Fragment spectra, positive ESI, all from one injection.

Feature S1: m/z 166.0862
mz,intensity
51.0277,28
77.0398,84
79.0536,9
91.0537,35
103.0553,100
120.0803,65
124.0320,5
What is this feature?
[M+H]+ of Phenylalanine (C9H11NO2); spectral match. C(=O)(O)C(N)Cc1ccccc1. Class: Carboxylic acids and derivatives. RT = 10.9 min.
Peak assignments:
120.0803 C8H10N+ phenylalanine immonium
103.0553 C8H7+
91.0537 C7H7+ benzyl/tropylium
79.0536 C6H7+ (*c1ccccc1)
77.0398 C6H5+ phenyl

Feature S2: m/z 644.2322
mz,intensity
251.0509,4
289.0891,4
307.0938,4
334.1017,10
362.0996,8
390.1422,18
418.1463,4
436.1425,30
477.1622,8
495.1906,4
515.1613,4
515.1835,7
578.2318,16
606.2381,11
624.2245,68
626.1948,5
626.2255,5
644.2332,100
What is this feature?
Ion C35H28F2N9O2+; neutral C35H27F2N9O2, RDBE 26; structure open. RT = 11.3 min.
Peak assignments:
644.2332 C35H28F2N9O2+ (precursor)
626.2255 C35H26F2N9O+
624.2245 C35H27FN9O2+
606.2381 C35H28N9O2+
578.2318 C35H28N7O2+

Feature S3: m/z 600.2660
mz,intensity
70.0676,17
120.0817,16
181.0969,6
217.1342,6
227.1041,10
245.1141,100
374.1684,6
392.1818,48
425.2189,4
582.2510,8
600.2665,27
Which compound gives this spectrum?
Ion C29H38N5O9+, likely [M+H]+ of C29H37N5O9; structure open. RT = 11.3 min.
Ranked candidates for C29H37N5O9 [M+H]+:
0.15 O=C(O)CCC(NC(=O)C1CCCN1C(=O)C(Cc1ccccc1)NC(=O)C1CCCN1C(=O)C1CCC(=O)N1)C(=O)O (in silico)
0.85 something else
Peak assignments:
600.2665 C29H38N5O9+ (precursor)
392.1818 C19H26N3O6+
245.1141 C10H17N2O5+
227.1041 C10H15N2O4+
217.1342 C13H17N2O+
181.0969 C9H13N2O2+
120.0817 C8H10N+

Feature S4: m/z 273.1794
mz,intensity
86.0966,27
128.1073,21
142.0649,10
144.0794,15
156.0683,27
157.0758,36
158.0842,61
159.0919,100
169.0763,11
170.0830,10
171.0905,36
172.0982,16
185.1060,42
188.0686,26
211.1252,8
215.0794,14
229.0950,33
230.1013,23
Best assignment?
Ion C13H25N2O4+, likely [M+H]+ of C13H24N2O4; structure open. RT = 11.2 min.
Peak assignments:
185.1060 C12H13N2+
172.0982 C8H14NO3+
171.0905 C11H11N2+
159.0919 C10H11N2+
158.0842 C10H10N2+•
157.0758 C10H9N2+
142.0649 C10H8N+
128.1073 C7H14NO+
86.0966 C5H12N+

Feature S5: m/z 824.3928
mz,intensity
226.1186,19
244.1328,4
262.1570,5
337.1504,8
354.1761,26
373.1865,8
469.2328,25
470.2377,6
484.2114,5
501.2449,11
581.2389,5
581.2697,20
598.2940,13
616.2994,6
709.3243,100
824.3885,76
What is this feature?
Unassigned. RT = 11.2 min

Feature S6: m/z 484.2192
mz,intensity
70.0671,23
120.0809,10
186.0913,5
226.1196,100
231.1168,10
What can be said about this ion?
The ion is C24H30N5O6+. This ion alone may not settle the call. RT = 11.1 min.
Peak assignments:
231.1168 C18H15+
226.1196 C10H16N3O3+
186.0913 C12H12NO+
120.0809 C8H10N+

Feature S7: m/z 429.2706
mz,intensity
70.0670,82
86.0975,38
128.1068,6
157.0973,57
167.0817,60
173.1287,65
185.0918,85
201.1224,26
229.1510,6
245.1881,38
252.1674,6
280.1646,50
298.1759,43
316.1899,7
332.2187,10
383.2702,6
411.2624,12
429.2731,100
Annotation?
Ion C20H37N4O6+, likely [M+H]+ of C20H36N4O6; structure open. RT = 11.4 min.
Peak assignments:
429.2731 C20H37N4O6+ (precursor)
411.2624 C20H35N4O5+
332.2187 C15H30N3O5+
316.1899 C19H26NO3+
298.1759 C14H24N3O4+
280.1646 C14H22N3O3+
245.1881 C15H23N3+•
201.1224 C9H17N2O3+
185.0918 C8H13N2O3+
173.1287 C8H17N2O2+
167.0817 C8H11N2O2+
157.0973 C7H13N2O2+
128.1068 C7H14NO+
86.0975 C5H12N+

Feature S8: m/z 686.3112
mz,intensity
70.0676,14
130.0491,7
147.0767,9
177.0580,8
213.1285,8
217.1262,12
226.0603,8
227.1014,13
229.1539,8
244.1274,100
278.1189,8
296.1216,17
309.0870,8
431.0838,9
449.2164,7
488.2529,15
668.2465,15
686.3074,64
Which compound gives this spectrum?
Not annotated. RT = 11.0 min

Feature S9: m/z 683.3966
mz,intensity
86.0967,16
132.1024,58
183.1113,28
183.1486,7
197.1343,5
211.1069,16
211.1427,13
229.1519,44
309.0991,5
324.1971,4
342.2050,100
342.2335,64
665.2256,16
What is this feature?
The ion is C32H55N6O10+. RT = 11.1 min.
Peak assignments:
342.2335 C12H32N5O6+
324.1971 C21H26NO2+
211.1069 C10H15N2O3+
183.1486 C10H19N2O+
183.1113 C7H13N5O+•
132.1024 C6H14NO2+
86.0967 C5H12N+

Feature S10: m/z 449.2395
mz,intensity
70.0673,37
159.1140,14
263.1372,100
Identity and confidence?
Ion C22H33N4O6+, likely [M+H]+ of C22H32N4O6; structure open. RT = 11.1 min.
Ranked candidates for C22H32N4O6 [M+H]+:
0.21 CC(C)C(NC(=O)C(N)CO)C(=O)N1CCCC1C(=O)NC(Cc1ccccc1)C(=O)O (in silico)
0.79 something else
Peak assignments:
159.1140 C7H15N2O2+

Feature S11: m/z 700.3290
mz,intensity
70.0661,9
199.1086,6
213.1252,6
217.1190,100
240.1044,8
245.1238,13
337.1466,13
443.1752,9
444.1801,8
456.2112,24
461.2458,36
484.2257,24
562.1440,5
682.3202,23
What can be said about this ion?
Level 4: C36H44F3N5O6 | [M+H]+. RT = 11.3 min.
Peak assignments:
682.3202 C36H43F3N5O5+
213.1252 C7H18FN2O4+
70.0661 C4H8N+

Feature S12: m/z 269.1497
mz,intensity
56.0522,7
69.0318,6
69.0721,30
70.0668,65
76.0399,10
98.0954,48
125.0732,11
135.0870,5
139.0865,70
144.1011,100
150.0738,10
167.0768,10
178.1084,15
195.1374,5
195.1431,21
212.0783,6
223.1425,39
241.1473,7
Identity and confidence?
Ion C13H21N2O4+, likely [M+H]+ of C13H20N2O4; structure open. RT = 10.9 min.
Peak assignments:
223.1425 C12H19N2O2+
195.1374 C12H19O2+
178.1084 C7H16NO4+
144.1011 C7H14NO2+
139.0865 C7H11N2O+
98.0954 C6H12N+
76.0399 C2H6NO2+

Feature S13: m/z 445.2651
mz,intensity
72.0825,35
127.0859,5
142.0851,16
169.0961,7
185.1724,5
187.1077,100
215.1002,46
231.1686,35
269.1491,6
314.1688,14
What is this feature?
Ion C20H37N4O7+, likely [M+H]+ of C20H36N4O7; structure open. Class: Polypeptides. RT = 10.9 min.
Peak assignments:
314.1688 C14H24N3O5+
269.1491 C13H21N2O4+
231.1686 C11H23N2O3+
215.1002 C4H15N4O6+
187.1077 C8H15N2O3+
169.0961 C8H13N2O2+
127.0859 C6H11N2O+

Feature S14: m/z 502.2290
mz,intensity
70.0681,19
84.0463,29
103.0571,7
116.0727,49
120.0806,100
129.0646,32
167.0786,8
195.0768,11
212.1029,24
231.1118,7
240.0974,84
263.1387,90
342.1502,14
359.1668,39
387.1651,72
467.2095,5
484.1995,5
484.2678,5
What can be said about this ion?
Ion C24H32N5O7+, likely [M+H]+ of C24H31N5O7; structure open. RT = 11.1 min.
Ranked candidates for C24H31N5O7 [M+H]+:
0.17 NC(=O)CCC(NC(=O)C1CCC(=O)N1)C(=O)NC(Cc1ccccc1)C(=O)N1CCCC1C(=O)O (in silico)
0.83 something else
Peak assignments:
387.1651 C19H23N4O5+
359.1668 C15H25N3O7+•
263.1387 C14H19N2O3+
240.0974 C10H14N3O4+
231.1118 C13H15N2O2+
212.1029 C9H14N3O3+
195.0768 C9H11N2O3+
120.0806 C8H10N+

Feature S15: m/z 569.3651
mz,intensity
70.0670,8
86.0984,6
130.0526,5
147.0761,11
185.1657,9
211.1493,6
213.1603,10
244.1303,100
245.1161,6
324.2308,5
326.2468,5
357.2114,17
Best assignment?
Ion C27H49N6O7+, likely [M+H]+ of C27H48N6O7; structure open. Class: Polypeptides. RT = 11.3 min.
Peak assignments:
326.2468 C22H32NO+
244.1303 C10H18N3O4+
213.1603 C11H21N2O2+
211.1493 C16H19+
185.1657 C10H21N2O+
147.0761 C5H11N2O3+

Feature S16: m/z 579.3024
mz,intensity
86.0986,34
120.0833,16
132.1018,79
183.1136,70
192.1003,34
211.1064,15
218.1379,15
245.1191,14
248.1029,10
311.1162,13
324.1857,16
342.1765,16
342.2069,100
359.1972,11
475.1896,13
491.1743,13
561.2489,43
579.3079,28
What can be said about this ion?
The ion is C28H43N4O9+. RT = 11.1 min.
Peak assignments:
579.3079 C28H43N4O9+ (precursor)
359.1972 C20H27N2O4+
342.2069 C21H28NO3+
342.1765 C13H28NO9+
248.1029 C12H14N3O3+
245.1191 C15H17O3+
218.1379 C10H20NO4+
211.1064 C10H15N2O3+
183.1136 C9H15N2O2+
132.1018 C6H14NO2+

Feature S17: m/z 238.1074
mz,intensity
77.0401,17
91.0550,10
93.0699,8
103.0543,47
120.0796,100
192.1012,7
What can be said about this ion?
N-lactoyl-phenylalanine, C12H15NO4, [M+H]+, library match (level 2). SMILES C(C)(O)C(=O)NC(Cc1ccccc1)C(=O)O. (Carboxylic acids and derivatives). RT = 11.0 min.
Peak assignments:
192.1012 C11H14NO2+
120.0796 C8H10N+ phenylalanine immonium
103.0543 C8H7+
93.0699 C7H9+ (*Cc1ccccc1)
91.0550 C7H7+ benzyl/tropylium

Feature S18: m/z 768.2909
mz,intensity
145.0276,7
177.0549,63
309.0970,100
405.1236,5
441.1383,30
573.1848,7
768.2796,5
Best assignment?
Ion C32H50NO20+, likely [M+NH4]+ of C32H46O20; structure open. Class: Cinnamic acids and derivatives. RT = 11.2 min.
Peak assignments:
441.1383 C20H25O11+
405.1236 C13H25O14+
309.0970 C15H17O7+
177.0549 C10H9O3+
145.0276 C9H5O2+

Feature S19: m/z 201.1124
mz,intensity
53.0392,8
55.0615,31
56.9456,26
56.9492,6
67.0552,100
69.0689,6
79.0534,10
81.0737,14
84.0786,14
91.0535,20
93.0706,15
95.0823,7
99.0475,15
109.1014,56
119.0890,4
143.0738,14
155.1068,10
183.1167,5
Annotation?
The ion is C10H17O4+. RT = 11.3 min.
Peak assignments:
155.1068 C9H15O2+
109.1014 C8H13+
93.0706 C7H9+
91.0535 C7H7+
79.0534 C6H7+
69.0689 C5H9+
67.0552 C5H7+
53.0392 C4H5+

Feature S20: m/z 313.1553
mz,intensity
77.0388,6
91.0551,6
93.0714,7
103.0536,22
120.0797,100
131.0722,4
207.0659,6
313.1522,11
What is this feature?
Phe-Phe, NC(Cc1ccccc1)C(=O)NC(Cc1ccccc1)C(=O)O or a close isomer (C18H20N2O3, [M+H]+). Class: Carboxylic acids and derivatives. RT = 11.3 min.
Ranked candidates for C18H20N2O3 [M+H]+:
0.46 Phe-Phe, NC(Cc1ccccc1)C(=O)NC(Cc1ccccc1)C(=O)O
0.54 something else
Peak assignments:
313.1522 C18H21N2O3+ (precursor)
120.0797 C8H10N+
103.0536 C8H7+
91.0551 C7H7+
77.0388 C6H5+

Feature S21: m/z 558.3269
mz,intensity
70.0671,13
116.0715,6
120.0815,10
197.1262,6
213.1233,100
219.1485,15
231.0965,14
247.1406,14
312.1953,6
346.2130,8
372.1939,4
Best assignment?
Ion C29H44N5O6+, likely [M+H]+ of C29H43N5O6; structure open. Class: Polypeptides. RT = 11.3 min.
Ranked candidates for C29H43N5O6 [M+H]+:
0.16 CC(C)C(NC(=O)C(N)Cc1ccccc1)C(=O)NC(C(=O)N1CCCC1C(=O)N1CCCC1C(=O)O)C(C)C (in silico)
0.84 something else
Peak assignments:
372.1939 C20H26N3O4+
346.2130 C19H28N3O3+
312.1953 C20H26NO2+
247.1406 C9H19N4O4+
231.0965 C9H15N2O5+
219.1485 C13H19N2O+
213.1233 C10H17N2O3+
120.0815 C8H10N+
116.0715 C5H10NO2+

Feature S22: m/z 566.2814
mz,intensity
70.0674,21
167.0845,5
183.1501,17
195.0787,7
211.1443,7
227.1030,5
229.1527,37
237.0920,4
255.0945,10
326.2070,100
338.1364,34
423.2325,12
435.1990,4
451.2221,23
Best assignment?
Ion C26H40N5O9+, likely [M+H]+ of C26H39N5O9; structure open. Class: Polypeptides. RT = 10.9 min.
Peak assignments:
435.1990 C23H31O8+
423.2325 C18H35N2O9+
326.2070 C16H28N3O4+
255.0945 C6H15N4O7+
237.0920 C16H13O2+
227.1030 C10H15N2O4+
211.1443 C11H19N2O2+
183.1501 C10H19N2O+
167.0845 C13H11+

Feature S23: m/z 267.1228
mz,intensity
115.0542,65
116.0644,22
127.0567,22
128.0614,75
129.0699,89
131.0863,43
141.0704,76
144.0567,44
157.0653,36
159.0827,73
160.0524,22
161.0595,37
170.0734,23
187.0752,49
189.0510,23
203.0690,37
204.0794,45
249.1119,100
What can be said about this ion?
Ion C14H19O5+, likely [M+H]+ of C14H18O5; structure open. RT = 11.3 min.
Peak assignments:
249.1119 C14H17O4+
204.0794 C12H12O3+•
203.0690 C12H11O3+
187.0752 C12H11O2+
170.0734 C12H10O+•
161.0595 C10H9O2+
160.0524 C10H8O2+•
157.0653 C11H9O+
144.0567 C10H8O+•
141.0704 C11H9+
131.0863 C10H11+
129.0699 C10H9+
128.0614 C10H8+•
115.0542 C9H7+

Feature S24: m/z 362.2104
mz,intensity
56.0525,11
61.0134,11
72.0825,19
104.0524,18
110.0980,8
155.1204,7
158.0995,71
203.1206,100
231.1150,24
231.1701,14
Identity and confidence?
Ion C16H32N3O4S+, likely [M+H]+ of C16H31N3O4S; structure open. RT = 10.9 min.
Peak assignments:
231.1701 C11H23N2O3+
231.1150 C10H19N2O2S+
203.1206 C9H19N2OS+
158.0995 C8H16NS+
104.0524 C4H10NS+

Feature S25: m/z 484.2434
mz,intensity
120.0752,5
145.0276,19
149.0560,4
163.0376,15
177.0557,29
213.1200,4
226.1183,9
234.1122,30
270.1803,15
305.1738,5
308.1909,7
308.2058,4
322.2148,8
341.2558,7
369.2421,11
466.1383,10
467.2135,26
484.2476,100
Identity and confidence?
The ion is C26H34N3O6+. RT = 11.2 min.
Peak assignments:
484.2476 C26H34N3O6+ (precursor)
369.2421 C24H33O3+
305.1738 C18H25O4+
270.1803 C13H24N3O3+
234.1122 C13H16NO3+
226.1183 C10H16N3O3+
177.0557 C10H9O3+
163.0376 C7H5N3O2+•
149.0560 C4H9N2O4+
145.0276 C9H5O2+

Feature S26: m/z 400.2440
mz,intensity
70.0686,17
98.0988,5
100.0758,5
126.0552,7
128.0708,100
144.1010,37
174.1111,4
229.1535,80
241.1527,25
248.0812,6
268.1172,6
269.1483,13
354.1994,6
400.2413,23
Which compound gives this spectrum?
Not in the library, but it fragments like diprotin A (CCC(C)C(N)C(=O)N1CCCC1C(=O)NC(C(=O)O)C(C)CC) offset by +58.0055 = +C2H2O2. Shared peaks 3, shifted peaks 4. So [M+H]+ of C19H33N3O6. Treat the relationship as a lead only. RT = 11.2 min.
Peak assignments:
400.2413 C19H34N3O6+ (precursor)
269.1483 C13H21N2O4+
229.1535 C11H21N2O3+
144.1010 C7H14NO2+
128.0708 C6H10NO2+
126.0552 C6H8NO2+

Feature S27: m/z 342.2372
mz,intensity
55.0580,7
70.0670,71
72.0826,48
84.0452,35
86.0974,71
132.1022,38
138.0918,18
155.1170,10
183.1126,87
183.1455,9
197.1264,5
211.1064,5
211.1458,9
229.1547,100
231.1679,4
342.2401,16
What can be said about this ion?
The ion is C17H32N3O4+. RT = 11.1 min.
Peak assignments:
342.2401 C17H32N3O4+ (precursor)
229.1547 C11H21N2O3+
211.1458 C11H19N2O2+
211.1064 C10H15N2O3+
183.1126 C9H15N2O2+
155.1170 C8H15N2O+
138.0918 C8H12NO+
132.1022 C6H14NO2+
86.0974 C5H12N+
84.0452 C4H6NO+

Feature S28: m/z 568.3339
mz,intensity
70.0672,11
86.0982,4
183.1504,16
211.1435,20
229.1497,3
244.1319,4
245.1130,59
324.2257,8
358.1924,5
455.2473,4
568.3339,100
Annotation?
Ion C27H46N5O8+, likely [M+H]+ of C27H45N5O8; structure open. RT = 10.9 min.
Peak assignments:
568.3339 C27H46N5O8+ (precursor)
455.2473 C21H35N4O7+
358.1924 C11H28N5O8+
245.1130 C10H17N2O5+
211.1435 C11H19N2O2+
183.1504 C10H19N2O+

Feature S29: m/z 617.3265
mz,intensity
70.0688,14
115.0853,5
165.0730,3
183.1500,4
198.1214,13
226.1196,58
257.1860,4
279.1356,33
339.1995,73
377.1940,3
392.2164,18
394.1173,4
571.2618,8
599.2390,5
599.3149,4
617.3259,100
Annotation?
Ion C30H45N6O8+, likely [M+H]+ of C30H44N6O8; structure open. Class: Polypeptides. RT = 11.0 min.
Peak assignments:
617.3259 C30H45N6O8+ (precursor)
599.3149 C30H43N6O7+
571.2618 C28H37N5O8+•
257.1860 C13H25N2O3+
226.1196 C10H16N3O3+
198.1214 C7H14N6O+•
183.1500 C10H19N2O+

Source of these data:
Source given for the study: vinegar
Mass spectrometer: Agilent 5977B,  TripleTOF5600
Sample: material: commercial vinegar
Dataset: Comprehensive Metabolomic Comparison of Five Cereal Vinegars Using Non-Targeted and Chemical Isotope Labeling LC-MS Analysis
